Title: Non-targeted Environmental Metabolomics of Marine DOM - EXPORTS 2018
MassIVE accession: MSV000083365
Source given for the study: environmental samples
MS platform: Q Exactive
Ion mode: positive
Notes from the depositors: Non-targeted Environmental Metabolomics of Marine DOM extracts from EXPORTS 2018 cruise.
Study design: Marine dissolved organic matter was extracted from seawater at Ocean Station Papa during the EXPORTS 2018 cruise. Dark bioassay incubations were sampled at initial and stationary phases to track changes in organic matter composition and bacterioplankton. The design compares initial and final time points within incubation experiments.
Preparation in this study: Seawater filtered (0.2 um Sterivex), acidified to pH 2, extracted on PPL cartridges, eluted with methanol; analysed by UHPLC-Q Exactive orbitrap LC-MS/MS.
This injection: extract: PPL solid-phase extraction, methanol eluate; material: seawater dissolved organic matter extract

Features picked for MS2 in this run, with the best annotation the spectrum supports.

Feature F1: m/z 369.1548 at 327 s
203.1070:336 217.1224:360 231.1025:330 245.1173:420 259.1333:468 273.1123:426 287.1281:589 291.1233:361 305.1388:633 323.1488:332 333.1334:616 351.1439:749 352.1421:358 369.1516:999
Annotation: No confident match or formula.

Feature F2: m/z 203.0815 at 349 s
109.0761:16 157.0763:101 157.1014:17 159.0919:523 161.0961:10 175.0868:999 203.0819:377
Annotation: C11H11N2O2+; most likely C11H10N2O2 as [M+H]+. No structure assigned.
Assigned peaks: 157.0763: C10H9N2+; 159.0919: C10H11N2+; 175.0868: C10H11N2O+; 203.0819: C11H11N2O2+ precursor
Chance of each structure for C11H10N2O2 [M+H]+: 6,7-dimethylquinoxaline-2-carboxylic acid, Cc1cc2ncc(C(=O)O)nc2cc1C (0.29); none of these (0.71)

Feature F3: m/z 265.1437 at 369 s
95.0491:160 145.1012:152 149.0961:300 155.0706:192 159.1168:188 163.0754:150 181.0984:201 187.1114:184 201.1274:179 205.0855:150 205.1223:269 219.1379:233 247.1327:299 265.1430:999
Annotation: Composition C15H21O4+; not identified further.
Assigned peaks: 95.0491: C6H7O+; 145.1012: C11H13+; 149.0961: C10H13O+; 155.0706: C8H11O3+; 159.1168: C12H15+; 163.0754: C10H11O2+; 187.1114: C13H15O+; 201.1274: C14H17O+; 205.0855: C12H13O3+; 205.1223: C13H17O2+; 219.1379: C14H19O2+; 247.1327: C15H19O3+; 265.1430: C15H21O4+ precursor
